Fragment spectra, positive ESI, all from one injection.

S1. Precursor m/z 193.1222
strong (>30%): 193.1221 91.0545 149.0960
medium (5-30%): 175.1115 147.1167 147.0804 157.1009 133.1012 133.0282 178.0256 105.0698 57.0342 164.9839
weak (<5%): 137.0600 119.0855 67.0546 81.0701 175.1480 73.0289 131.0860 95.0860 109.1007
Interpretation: The ion is C12H17O2+. Estimated probability 1.00. It comes off at 2.1 min.
Assigned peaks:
  57.0342: C3H5O+ (loss of C9H12O)
  67.0546: C5H7+ (loss of C7H10O2)
  73.0289: C3H5O2+ (loss of C9H12)
  81.0701: C6H9+ (loss of C6H8O2)
  91.0545: C7H7+ (loss of C5H10O2)
  95.0860: C7H11+ (loss of C5H6O2)
  105.0698: C8H9+ (loss of C4H8O2)
  109.1007: C8H13+ (loss of C4H4O2)
  119.0855: C9H11+ (loss of C3H6O2)
  131.0860: C10H11+ (loss of C2H6O2)
  133.1012: C10H13+ (loss of C2H4O2)
  137.0600: C8H9O2+ (loss of C4H8)
  147.0804: C10H11O+ (loss of C2H6O)
  147.1167: C11H15+ (loss of CH2O2)
  149.0960: C10H13O+ (loss of C2H4O)
  157.1009: C12H13+ (loss of 2 H2O)
  175.1115: C12H15O+ (loss of H2O)
  193.1221: C12H17O2+ precursor

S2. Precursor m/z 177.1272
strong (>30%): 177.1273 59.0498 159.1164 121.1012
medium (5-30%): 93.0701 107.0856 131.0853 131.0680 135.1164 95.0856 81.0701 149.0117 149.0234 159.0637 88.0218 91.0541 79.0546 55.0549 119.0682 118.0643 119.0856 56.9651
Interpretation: The ion is C12H17O+. Estimated probability 1.00. It comes off at 2.1 min.
Assigned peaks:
  55.0549: C4H7+ (loss of C8H10O)
  59.0498: C3H7O+ (loss of C9H10)
  79.0546: C6H7+ (loss of C6H10O)
  81.0701: C6H9+ (loss of C6H8O)
  91.0541: C7H7+ (loss of C5H10O)
  93.0701: C7H9+ (loss of C5H8O)
  95.0856: C7H11+ (loss of C5H6O)
  107.0856: C8H11+ (loss of C4H6O)
  119.0856: C9H11+ (loss of C3H6O)
  121.1012: C9H13+ (loss of C3H4O)
  131.0853: C10H11+ (loss of C2H6O)
  135.1164: C10H15+ (loss of C2H2O)
  159.1164: C12H15+ (loss of H2O)
  177.1273: C12H17O+ precursor

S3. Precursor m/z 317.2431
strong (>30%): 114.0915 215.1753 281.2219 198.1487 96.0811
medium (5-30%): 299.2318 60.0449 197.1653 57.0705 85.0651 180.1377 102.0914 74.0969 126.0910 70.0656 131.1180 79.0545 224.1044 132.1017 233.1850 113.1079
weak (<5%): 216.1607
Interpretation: Likely formula C16H32N2O4 ([M+H]+, ion C16H33N2O4+). Estimated probability 0.99. It comes off at 2.1 min.
Assigned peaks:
  57.0705: C4H9+
  60.0449: C2H6NO+
  70.0656: C4H8N+
  74.0969: C4H12N+
  79.0545: C6H7+
  85.0651: C5H9O+
  96.0811: C6H10N+
  102.0914: C5H12NO+
  113.1079: C6H13N2+
  114.0915: C6H12NO+
  126.0910: C7H12NO+ (loss of C9H21NO3)
  131.1180: C6H15N2O+ (loss of C10H18O3)
  132.1017: C6H14NO2+ (loss of C10H19NO2)
  197.1653: C11H21N2O+ (loss of C5H12O3)
  198.1487: C11H20NO2+ (loss of C5H13NO2)
  215.1753: C11H23N2O2+ (loss of C5H10O2)
  216.1607: C11H22NO3+ (loss of C5H11NO)

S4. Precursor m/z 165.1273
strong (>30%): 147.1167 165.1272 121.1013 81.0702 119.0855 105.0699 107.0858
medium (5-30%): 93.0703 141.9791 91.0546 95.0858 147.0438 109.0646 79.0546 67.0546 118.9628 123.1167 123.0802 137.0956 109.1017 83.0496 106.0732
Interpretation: The ion is C11H17O+. Estimated probability 1.00. It comes off at 1.9 min.
Assigned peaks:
  67.0546: C5H7+ (loss of C6H10O)
  79.0546: C6H7+ (loss of C5H10O)
  81.0702: C6H9+ (loss of C5H8O)
  83.0496: C5H7O+ (loss of C6H10)
  91.0546: C7H7+ (loss of C4H10O)
  93.0703: C7H9+ (loss of C4H8O)
  95.0858: C7H11+ (loss of C4H6O)
  105.0699: C8H9+ (loss of C3H8O)
  107.0858: C8H11+ (loss of C3H6O)
  109.0646: C7H9O+ (loss of C4H8)
  109.1017: C8H13+ (loss of C3H4O)
  119.0855: C9H11+ (loss of C2H6O)
  121.1013: C9H13+ (loss of C2H4O)
  123.0802: C8H11O+ (loss of C3H6)
  123.1167: C9H15+ (loss of C2H2O)
  137.0956: C9H13O+ (loss of C2H4)
  147.1167: C11H15+ (loss of H2O)
  165.1272: C11H17O+ precursor

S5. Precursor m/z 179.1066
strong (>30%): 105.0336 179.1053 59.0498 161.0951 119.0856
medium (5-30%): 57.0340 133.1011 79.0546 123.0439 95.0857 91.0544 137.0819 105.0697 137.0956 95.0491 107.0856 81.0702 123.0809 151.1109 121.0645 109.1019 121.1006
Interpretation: The ion is C11H15O2+. May be an in-source fragment. Estimated probability 1.00. It comes off at 1.9 min.
Assigned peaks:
  57.0340: C3H5O+ (loss of C8H10O)
  59.0498: C3H7O+ (loss of C8H8O)
  79.0546: C6H7+ (loss of C5H8O2)
  81.0702: C6H9+ (loss of C5H6O2)
  91.0544: C7H7+ (loss of C4H8O2)
  95.0491: C6H7O+ (loss of C5H8O)
  95.0857: C7H11+ (loss of C4H4O2)
  105.0336: C7H5O+ (loss of C4H10O)
  105.0697: C8H9+ (loss of C3H6O2)
  107.0856: C8H11+ (loss of C3H4O2)
  109.1019: C8H13+ (loss of C3H2O2)
  119.0856: C9H11+ (loss of C2H4O2)
  121.0645: C8H9O+ (loss of C3H6O)
  121.1006: C9H13+ (loss of C2H2O2)
  123.0439: C7H7O2+ (loss of C4H8)
  123.0809: C8H11O+ (loss of C3H4O)
  133.1011: C10H13+ (loss of CH2O2)
  137.0956: C9H13O+ (loss of C2H2O)
  179.1053: C11H15O2+ precursor

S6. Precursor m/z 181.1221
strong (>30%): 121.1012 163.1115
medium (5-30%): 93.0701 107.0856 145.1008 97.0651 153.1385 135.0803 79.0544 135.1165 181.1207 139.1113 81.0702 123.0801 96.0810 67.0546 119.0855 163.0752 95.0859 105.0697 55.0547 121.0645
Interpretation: The ion is C11H17O2+. Estimated probability 1.00. It comes off at 2.3 min.
Assigned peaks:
  55.0547: C4H7+ (loss of C7H10O2)
  67.0546: C5H7+ (loss of C6H10O2)
  79.0544: C6H7+ (loss of C5H10O2)
  81.0702: C6H9+ (loss of C5H8O2)
  93.0701: C7H9+ (loss of C4H8O2)
  95.0859: C7H11+ (loss of C4H6O2)
  97.0651: C6H9O+ (loss of C5H8O)
  105.0697: C8H9+ (loss of C3H8O2)
  107.0856: C8H11+ (loss of C3H6O2)
  119.0855: C9H11+ (loss of C2H6O2)
  121.0645: C8H9O+ (loss of C3H8O)
  121.1012: C9H13+ (loss of C2H4O2)
  123.0801: C8H11O+ (loss of C3H6O)
  135.0803: C9H11O+ (loss of C2H6O)
  135.1165: C10H15+ (loss of CH2O2)
  139.1113: C9H15O+ (loss of C2H2O)
  145.1008: C11H13+ (loss of 2 H2O)
  163.1115: C11H15O+ (loss of H2O)
  181.1207: C11H17O2+ precursor

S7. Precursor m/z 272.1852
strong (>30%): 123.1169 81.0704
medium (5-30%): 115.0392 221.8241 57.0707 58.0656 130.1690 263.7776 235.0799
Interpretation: The ion is C14H26NO4+. Estimated probability 0.95. It comes off at 2.0 min.
Assigned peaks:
  57.0707: C4H9+
  58.0656: C3H8N+
  81.0704: C6H9+ (loss of C8H17NO4)
  115.0392: C5H7O3+ (loss of C9H19NO)
  123.1169: C9H15+ (loss of C5H11NO4)

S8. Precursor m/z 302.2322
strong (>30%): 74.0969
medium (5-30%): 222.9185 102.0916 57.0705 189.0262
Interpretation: The ion is C16H32NO4+. Estimated probability 0.92. It comes off at 2.1 min.
Chance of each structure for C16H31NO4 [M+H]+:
  N-butyl-2-(6-methoxy-6-pentyldioxan-3-yl)acetamide, CCCCCC1(OC)CCC(CC(=O)NCCCC)OO1 (0.10)
  N,N-diethyl-2-(6-methoxy-6-pentyldioxan-3-yl)acetamide, CCCCCC1(OC)CCC(CC(=O)N(CC)CC)OO1 (0.04)
  not listed (0.86)
Assigned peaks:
  57.0705: C4H9+
  74.0969: C4H12N+
  102.0916: C5H12NO+

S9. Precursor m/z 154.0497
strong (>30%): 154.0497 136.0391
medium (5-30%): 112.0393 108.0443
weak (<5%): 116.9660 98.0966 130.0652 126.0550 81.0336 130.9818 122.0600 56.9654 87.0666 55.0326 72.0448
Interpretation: Likely formula C7H7NO3 ([M+H]+, ion C7H8NO3+). Estimated probability 0.91. It comes off at 1.9 min.
Chance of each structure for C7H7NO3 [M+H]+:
  5-Aminosalicylic acid, Nc1ccc(O)c(C(=O)O)c1 (0.23)
  2-Amino-5-hydroxybenzoic acid, Nc1ccc(O)cc1C(=O)O (0.09)
  3-Hydroxyanthranilic acid, Nc1c(O)cccc1C(=O)O (0.05)
  not listed (0.63)
Assigned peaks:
  72.0448: C3H6NO+ (loss of C4H2O2)
  81.0336: C5H5O+ (loss of C2H3NO2)
  108.0443: C6H6NO+ (loss of CH2O2)
  112.0393: C5H6NO2+ (loss of C2H2O)
  126.0550: C6H8NO2+ (loss of CO)
  136.0391: C7H6NO2+ (loss of H2O)
  154.0497: C7H8NO3+ precursor

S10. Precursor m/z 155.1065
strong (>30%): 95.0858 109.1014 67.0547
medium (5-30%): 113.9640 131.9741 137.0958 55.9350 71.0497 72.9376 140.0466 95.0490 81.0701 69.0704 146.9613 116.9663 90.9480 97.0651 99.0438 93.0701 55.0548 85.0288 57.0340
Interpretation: The ion is C9H15O2+. Estimated probability 1.00. It comes off at 2.1 min.
Chance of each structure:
  5-pentyl-3H-furan-2-one, CCCCCC1=CCC(=O)O1 as [M+H]+ (0.09)
  4-oxononanoic acid, CCCCCC(=O)CCC(=O)O as [M+H-H2O]+ (0.06)
  not listed (0.85)
Assigned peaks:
  55.0548: C4H7+ (loss of C5H8O2)
  57.0340: C3H5O+ (loss of C6H10O)
  67.0547: C5H7+ (loss of C4H8O2)
  69.0704: C5H9+ (loss of C4H6O2)
  71.0497: C4H7O+ (loss of C5H8O)
  81.0701: C6H9+ (loss of C3H6O2)
  85.0288: C4H5O2+ (loss of C5H10)
  93.0701: C7H9+ (loss of C2H6O2)
  95.0490: C6H7O+ (loss of C3H8O)
  95.0858: C7H11+ (loss of C2H4O2)
  97.0651: C6H9O+ (loss of C3H6O)
  99.0438: C5H7O2+ (loss of C4H8)
  109.1014: C8H13+ (loss of CH2O2)
  137.0958: C9H13O+ (loss of H2O)

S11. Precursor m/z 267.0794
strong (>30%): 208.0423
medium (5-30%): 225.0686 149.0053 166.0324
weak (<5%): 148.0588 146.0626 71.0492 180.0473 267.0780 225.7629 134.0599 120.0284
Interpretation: Likely formula C12H14N2O3S ([M+H]+, ion C12H15N2O3S+). Estimated probability 0.95. It comes off at 2.0 min.
Assigned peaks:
  71.0492: C4H7O+ (loss of C8H8N2O2S)
  149.0053: C8H5OS+ (loss of C4H10N2O2)
  166.0324: C8H8NOS+ (loss of C4H7NO2)
  208.0423: C10H10NO2S+ (loss of C2H5NO)
  267.0780: C12H15N2O3S+ precursor

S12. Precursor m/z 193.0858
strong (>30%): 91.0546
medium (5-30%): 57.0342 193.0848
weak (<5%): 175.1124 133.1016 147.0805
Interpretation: The ion is C11H13O3+. Estimated probability 1.00. It comes off at 2.0 min.
Assigned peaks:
  57.0342: C3H5O+ (loss of C8H8O2)
  91.0546: C7H7+ (loss of C4H6O3)
  193.0848: C11H13O3+ precursor

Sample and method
Organism or sample type: Streptomyces sp.
Instrument: Q Exactive HF
Study: Tuebingen Natural Product discover Class
Repository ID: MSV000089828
